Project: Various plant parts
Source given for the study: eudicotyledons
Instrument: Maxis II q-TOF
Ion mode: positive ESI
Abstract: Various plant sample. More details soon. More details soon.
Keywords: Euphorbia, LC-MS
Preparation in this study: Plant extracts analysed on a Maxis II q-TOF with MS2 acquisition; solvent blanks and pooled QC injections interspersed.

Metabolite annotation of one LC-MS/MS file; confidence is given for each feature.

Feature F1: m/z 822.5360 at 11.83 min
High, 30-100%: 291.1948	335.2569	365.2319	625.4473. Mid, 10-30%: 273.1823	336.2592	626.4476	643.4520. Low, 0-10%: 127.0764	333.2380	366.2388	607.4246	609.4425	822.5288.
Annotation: Unassigned.

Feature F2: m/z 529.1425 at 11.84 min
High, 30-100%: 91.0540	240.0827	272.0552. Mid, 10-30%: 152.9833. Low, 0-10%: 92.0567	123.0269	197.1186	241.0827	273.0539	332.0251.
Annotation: No annotation.

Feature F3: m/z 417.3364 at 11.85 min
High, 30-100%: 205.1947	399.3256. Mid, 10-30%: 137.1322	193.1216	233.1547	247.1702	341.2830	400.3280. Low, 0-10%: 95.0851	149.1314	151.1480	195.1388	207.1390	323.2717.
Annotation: The ion is C27H45O3+. (p = 0.99).
Peak formulas, by exact mass: m/z 399.3256 C27H43O2+ loss of H2O; m/z 341.2830 C24H37O+ loss of C3H8O2; m/z 247.1702 C16H23O2+; m/z 205.1947 C15H25+; m/z 195.1388 C12H19O2+; m/z 193.1216 C12H17O2+; m/z 151.1480 C11H19+; m/z 137.1322 C10H17+; m/z 95.0851 C7H11+

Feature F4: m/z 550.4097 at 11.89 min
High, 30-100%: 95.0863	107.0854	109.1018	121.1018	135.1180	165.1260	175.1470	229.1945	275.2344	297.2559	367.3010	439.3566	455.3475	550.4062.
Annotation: Ion C32H56NO6+, likely [M+NH4]+ of C32H52O6; structure open. Class: Prenol lipids. (p = 0.93).
Peak formulas, by exact mass: m/z 550.4062 precursor; m/z 439.3566 C30H47O2+; m/z 229.1945 C17H25+; m/z 109.1018 C8H13+; m/z 107.0854 C8H11+; m/z 95.0863 C7H11+

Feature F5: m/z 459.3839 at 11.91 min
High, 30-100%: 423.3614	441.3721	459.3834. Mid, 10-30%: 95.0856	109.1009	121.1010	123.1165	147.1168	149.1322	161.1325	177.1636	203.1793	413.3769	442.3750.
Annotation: The ion is C30H51O3+. (p = 1.00).
Peak formulas, by exact mass: m/z 459.3834 precursor; m/z 441.3721 C30H49O2+ loss of H2O; m/z 423.3614 C30H47O+ loss of 2 H2O; m/z 413.3769 C29H49O+ loss of CH2O2; m/z 177.1636 C13H21+; m/z 109.1009 C8H13+; m/z 95.0856 C7H11+

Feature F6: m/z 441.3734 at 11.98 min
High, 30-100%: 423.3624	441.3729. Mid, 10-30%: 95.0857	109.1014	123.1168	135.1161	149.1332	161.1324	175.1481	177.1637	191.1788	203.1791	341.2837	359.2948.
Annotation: The ion is C30H49O2+. Class: Prenol lipids. (p = 1.00).
Peak formulas, by exact mass: m/z 441.3729 precursor; m/z 423.3624 C30H47O+ loss of H2O; m/z 359.2948 C24H39O2+ loss of C6H10; m/z 341.2837 C24H37O+; m/z 191.1788 C14H23+; m/z 177.1637 C13H21+; m/z 109.1014 C8H13+; m/z 95.0857 C7H11+

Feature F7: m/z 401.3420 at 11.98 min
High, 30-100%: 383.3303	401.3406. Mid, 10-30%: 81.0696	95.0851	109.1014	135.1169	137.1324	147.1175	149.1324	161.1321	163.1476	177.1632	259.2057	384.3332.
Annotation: The ion is C27H45O2+. (p = 0.99).
Peak formulas, by exact mass: m/z 401.3406 precursor; m/z 383.3303 C27H43O+ loss of H2O; m/z 259.2057 C18H27O+; m/z 177.1632 C13H21+; m/z 137.1324 C10H17+; m/z 109.1014 C8H13+; m/z 95.0851 C7H11+; m/z 81.0696 C6H9+

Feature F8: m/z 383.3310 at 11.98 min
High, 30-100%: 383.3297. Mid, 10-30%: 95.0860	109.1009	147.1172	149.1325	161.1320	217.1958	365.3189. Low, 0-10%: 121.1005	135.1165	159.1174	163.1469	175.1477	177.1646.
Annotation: The ion is C27H43O+. Class: Steroids and steroid derivatives. (p = 1.00).
Peak formulas, by exact mass: m/z 383.3297 precursor; m/z 365.3189 C27H41+ loss of H2O; m/z 217.1958 C16H25+; m/z 177.1646 C13H21+; m/z 109.1009 C8H13+; m/z 95.0860 C7H11+

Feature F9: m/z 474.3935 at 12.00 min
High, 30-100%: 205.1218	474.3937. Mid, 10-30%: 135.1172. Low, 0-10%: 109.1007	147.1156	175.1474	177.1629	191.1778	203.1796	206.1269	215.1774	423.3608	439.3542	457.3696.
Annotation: The ion is C30H52NO3+. Class: Prenol lipids. (p = 0.99).
Peak formulas, by exact mass: m/z 474.3937 precursor; m/z 205.1218 C13H17O2+; m/z 177.1629 C13H21+; m/z 109.1007 C8H13+
Possible structures for C30H48O3 [M+NH4]+ (probability): Betulinic Acid, C=C(C)C1CCC2(C(=O)O)CCC3(C)C(CCC4C5(C)CCC(O)C(C)(C)C5CCC43C)C12 (19%); CC1C2C3CCC4C5(C)CCC(O)C(C)(C)C5CCC4(C)C3(C)CCC2(C)CC2OC21C=O (5%); other (76%)

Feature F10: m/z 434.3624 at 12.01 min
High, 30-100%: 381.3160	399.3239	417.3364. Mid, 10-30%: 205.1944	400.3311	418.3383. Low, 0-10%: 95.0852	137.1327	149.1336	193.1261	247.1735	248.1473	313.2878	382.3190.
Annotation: The ion is C27H48NO3+. (p = 1.00).
Peak formulas, by exact mass: m/z 417.3364 C27H45O3+ loss of NH3; m/z 399.3239 C27H43O2+ loss of H2O + NH3; m/z 381.3160 C27H41O+ loss of 2 H2O + NH3; m/z 313.2878 C23H37+; m/z 205.1944 C15H25+; m/z 137.1327 C10H17+; m/z 95.0852 C7H11+

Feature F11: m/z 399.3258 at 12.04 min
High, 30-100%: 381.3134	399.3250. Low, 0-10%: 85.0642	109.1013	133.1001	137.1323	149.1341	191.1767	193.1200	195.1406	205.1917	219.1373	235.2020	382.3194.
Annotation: The ion is C27H43O2+. (p = 0.98).
Peak formulas, by exact mass: m/z 399.3250 precursor; m/z 381.3134 C27H41O+ loss of H2O; m/z 219.1373 C14H19O2+; m/z 137.1323 C10H17+; m/z 109.1013 C8H13+; m/z 85.0642 C5H9O+

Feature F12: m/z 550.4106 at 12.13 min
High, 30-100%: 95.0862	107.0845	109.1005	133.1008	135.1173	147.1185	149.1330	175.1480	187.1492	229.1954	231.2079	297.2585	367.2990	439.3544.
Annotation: Ion C32H56NO6+, likely [M+NH4]+ of C32H52O6; structure open. Class: Prenol lipids. (p = 0.95).
Peak formulas, by exact mass: m/z 297.2585 C22H33+; m/z 229.1954 C17H25+; m/z 109.1005 C8H13+; m/z 107.0845 C8H11+; m/z 95.0862 C7H11+

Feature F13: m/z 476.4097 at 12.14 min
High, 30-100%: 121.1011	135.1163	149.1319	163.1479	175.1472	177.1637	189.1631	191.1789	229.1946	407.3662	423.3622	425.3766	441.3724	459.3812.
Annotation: The ion is C30H54NO3+. (p = 1.00).
Peak formulas, by exact mass: m/z 459.3812 C30H51O3+ loss of NH3; m/z 441.3724 C30H49O2+ loss of H2O + NH3; m/z 423.3622 C30H47O+ loss of 2 H2O + NH3; m/z 229.1946 C17H25+; m/z 191.1789 C14H23+; m/z 189.1631 C14H21+; m/z 177.1637 C13H21+

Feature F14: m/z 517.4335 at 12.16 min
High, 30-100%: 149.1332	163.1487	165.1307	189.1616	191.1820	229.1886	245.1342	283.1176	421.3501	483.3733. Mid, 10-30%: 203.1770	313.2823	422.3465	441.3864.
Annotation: Not annotated.

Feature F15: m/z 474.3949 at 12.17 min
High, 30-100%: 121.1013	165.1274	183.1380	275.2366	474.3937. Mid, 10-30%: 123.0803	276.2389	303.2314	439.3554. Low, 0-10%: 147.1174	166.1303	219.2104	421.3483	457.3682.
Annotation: Ion C30H52NO3+, likely [M+NH4]+ of C30H48O3; structure open. (p = 0.95).
Peak formulas, by exact mass: m/z 474.3937 precursor; m/z 457.3682 C30H49O3+ loss of NH3; m/z 439.3554 C30H47O2+ loss of H2O + NH3; m/z 303.2314 C20H31O2+; m/z 275.2366 C19H31O+; m/z 219.2104 C16H27+; m/z 183.1380 C11H19O2+; m/z 165.1274 C11H17O+; m/z 123.0803 C8H11O+

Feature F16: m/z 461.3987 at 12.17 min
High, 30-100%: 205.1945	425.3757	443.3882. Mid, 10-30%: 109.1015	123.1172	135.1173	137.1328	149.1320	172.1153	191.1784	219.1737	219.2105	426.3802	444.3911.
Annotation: The ion is C30H53O3+. (p = 1.00).
Peak formulas, by exact mass: m/z 443.3882 C30H51O2+ loss of H2O; m/z 425.3757 C30H49O+ loss of 2 H2O; m/z 219.2105 C16H27+; m/z 219.1737 C15H23O+; m/z 205.1945 C15H25+; m/z 191.1784 C14H23+; m/z 137.1328 C10H17+; m/z 109.1015 C8H13+

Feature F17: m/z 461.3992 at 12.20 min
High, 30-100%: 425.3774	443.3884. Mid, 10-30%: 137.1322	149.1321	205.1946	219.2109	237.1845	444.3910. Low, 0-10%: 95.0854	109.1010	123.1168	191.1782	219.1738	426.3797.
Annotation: Ion C30H53O3+, likely [M+H]+ of C30H52O3; structure open. (p = 0.99).
Peak formulas, by exact mass: m/z 443.3884 C30H51O2+ loss of H2O; m/z 425.3774 C30H49O+ loss of 2 H2O; m/z 237.1845 C15H25O2+; m/z 219.2109 C16H27+; m/z 219.1738 C15H23O+; m/z 205.1946 C15H25+; m/z 137.1322 C10H17+; m/z 109.1010 C8H13+; m/z 95.0854 C7H11+

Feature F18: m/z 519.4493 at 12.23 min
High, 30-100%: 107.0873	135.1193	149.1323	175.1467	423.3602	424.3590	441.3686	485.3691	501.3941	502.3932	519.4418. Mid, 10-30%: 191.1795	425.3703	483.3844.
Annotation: Unknown.

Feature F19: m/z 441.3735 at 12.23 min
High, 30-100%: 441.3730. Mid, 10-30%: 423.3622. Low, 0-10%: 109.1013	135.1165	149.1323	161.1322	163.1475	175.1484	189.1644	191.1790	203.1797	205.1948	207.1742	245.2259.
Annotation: The ion is C30H49O2+. (p = 1.00).
Peak formulas, by exact mass: m/z 441.3730 precursor; m/z 423.3622 C30H47O+ loss of H2O; m/z 245.2259 C18H29+; m/z 207.1742 C14H23O+; m/z 205.1948 C15H25+; m/z 191.1790 C14H23+; m/z 189.1644 C14H21+; m/z 109.1013 C8H13+

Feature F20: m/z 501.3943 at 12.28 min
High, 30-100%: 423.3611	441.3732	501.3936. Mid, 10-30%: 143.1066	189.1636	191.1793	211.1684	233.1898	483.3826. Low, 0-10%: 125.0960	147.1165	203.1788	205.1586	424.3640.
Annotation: The ion is C32H53O4+. (p = 1.00).
Peak formulas, by exact mass: m/z 501.3936 precursor; m/z 483.3826 C32H51O3+ loss of H2O; m/z 441.3732 C30H49O2+ loss of C2H4O2; m/z 423.3611 C30H47O+ loss of C2H6O3; m/z 233.1898 C16H25O+; m/z 211.1684 C13H23O2+; m/z 205.1586 C14H21O+; m/z 191.1793 C14H23+; m/z 189.1636 C14H21+; m/z 143.1066 C8H15O2+; m/z 125.0960 C8H13O+

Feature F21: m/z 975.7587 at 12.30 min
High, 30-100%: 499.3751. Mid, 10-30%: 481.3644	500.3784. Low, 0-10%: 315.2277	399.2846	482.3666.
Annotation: Not annotated.

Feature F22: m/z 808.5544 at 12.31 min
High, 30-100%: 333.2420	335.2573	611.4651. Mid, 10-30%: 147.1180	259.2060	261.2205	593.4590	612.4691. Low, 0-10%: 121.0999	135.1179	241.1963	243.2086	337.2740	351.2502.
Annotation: No annotation.

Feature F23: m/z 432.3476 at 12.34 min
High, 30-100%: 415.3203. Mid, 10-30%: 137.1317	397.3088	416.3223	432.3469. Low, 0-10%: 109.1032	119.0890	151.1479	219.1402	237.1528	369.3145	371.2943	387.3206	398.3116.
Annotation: Ion C27H46NO3+, likely [M+NH4]+ of C27H42O3; structure open. (p = 0.93).
Peak formulas, by exact mass: m/z 432.3469 precursor; m/z 415.3203 C27H43O3+ loss of NH3; m/z 397.3088 C27H41O2+ loss of H2O + NH3; m/z 371.2943 C25H39O2+ loss of C2H7NO; m/z 369.3145 C26H41O+ loss of CH5NO2; m/z 151.1479 C11H19+; m/z 137.1317 C10H17+

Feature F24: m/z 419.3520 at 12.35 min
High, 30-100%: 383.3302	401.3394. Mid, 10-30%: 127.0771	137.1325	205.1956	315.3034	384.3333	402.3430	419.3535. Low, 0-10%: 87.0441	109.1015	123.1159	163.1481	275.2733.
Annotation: Ion C27H47O3+, likely [M+H]+ of C27H46O3; structure open. (p = 0.94).
Peak formulas, by exact mass: m/z 419.3535 precursor; m/z 401.3394 C27H45O2+ loss of H2O; m/z 383.3302 C27H43O+ loss of 2 H2O; m/z 315.3034 C23H39+; m/z 275.2733 C20H35+; m/z 205.1956 C15H25+; m/z 137.1325 C10H17+; m/z 109.1015 C8H13+; m/z 87.0441 C4H7O2+

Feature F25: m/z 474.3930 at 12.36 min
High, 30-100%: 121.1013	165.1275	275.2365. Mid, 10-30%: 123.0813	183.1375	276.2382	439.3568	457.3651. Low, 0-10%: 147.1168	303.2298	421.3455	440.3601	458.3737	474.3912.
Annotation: The ion is C30H52NO3+. (p = 0.99).
Peak formulas, by exact mass: m/z 474.3912 precursor; m/z 439.3568 C30H47O2+ loss of H2O + NH3; m/z 421.3455 C30H45O+ loss of 2 H2O + NH3; m/z 275.2365 C19H31O+; m/z 183.1375 C11H19O2+; m/z 165.1275 C11H17O+; m/z 123.0813 C8H11O+

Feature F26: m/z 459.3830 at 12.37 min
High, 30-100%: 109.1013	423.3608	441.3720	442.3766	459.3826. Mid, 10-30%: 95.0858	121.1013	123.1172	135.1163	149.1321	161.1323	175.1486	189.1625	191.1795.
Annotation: Ion C30H51O3+, likely [M+H]+ of C30H50O3; structure open. (p = 0.84).
Peak formulas, by exact mass: m/z 459.3826 precursor; m/z 441.3720 C30H49O2+ loss of H2O; m/z 423.3608 C30H47O+ loss of 2 H2O; m/z 191.1795 C14H23+; m/z 109.1013 C8H13+; m/z 95.0858 C7H11+

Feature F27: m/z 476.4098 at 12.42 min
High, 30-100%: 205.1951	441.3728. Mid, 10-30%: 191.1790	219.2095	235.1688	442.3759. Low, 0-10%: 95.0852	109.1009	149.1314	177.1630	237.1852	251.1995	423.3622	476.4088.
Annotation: Ion C30H54NO3+, likely [M+NH4]+ of C30H50O3; structure open. (p = 0.98).
Peak formulas, by exact mass: m/z 476.4088 precursor; m/z 441.3728 C30H49O2+ loss of H2O + NH3; m/z 423.3622 C30H47O+ loss of 2 H2O + NH3; m/z 251.1995 C16H27O2+; m/z 237.1852 C15H25O2+; m/z 235.1688 C15H23O2+; m/z 205.1951 C15H25+; m/z 191.1790 C14H23+; m/z 177.1630 C13H21+; m/z 109.1009 C8H13+; m/z 95.0852 C7H11+

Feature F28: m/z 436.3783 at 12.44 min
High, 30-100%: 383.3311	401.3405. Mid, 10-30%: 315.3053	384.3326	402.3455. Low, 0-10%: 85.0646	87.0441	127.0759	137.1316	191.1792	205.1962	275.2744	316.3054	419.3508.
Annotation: Ion C27H50NO3+, likely [M+NH4]+ of C27H46O3; structure open. (p = 0.99).
Peak formulas, by exact mass: m/z 419.3508 C27H47O3+ loss of NH3; m/z 401.3405 C27H45O2+ loss of H2O + NH3; m/z 383.3311 C27H43O+ loss of 2 H2O + NH3; m/z 315.3053 C23H39+; m/z 275.2744 C20H35+; m/z 191.1792 C14H23+; m/z 137.1316 C10H17+; m/z 127.0759 C7H11O2+; m/z 87.0441 C4H7O2+; m/z 85.0646 C5H9O+

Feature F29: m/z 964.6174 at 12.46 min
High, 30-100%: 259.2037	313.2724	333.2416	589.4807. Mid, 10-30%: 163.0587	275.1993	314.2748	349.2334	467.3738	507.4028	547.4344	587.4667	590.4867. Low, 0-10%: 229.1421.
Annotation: No annotation.

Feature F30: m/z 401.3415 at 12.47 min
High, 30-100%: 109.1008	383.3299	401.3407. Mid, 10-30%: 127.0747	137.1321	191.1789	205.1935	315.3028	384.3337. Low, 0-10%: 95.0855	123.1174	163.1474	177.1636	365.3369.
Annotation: The ion is C27H45O2+. (p = 1.00).
Peak formulas, by exact mass: m/z 401.3407 precursor; m/z 383.3299 C27H43O+ loss of H2O; m/z 191.1789 C14H23+; m/z 177.1636 C13H21+; m/z 137.1321 C10H17+; m/z 127.0747 C7H11O2+; m/z 109.1008 C8H13+; m/z 95.0855 C7H11+
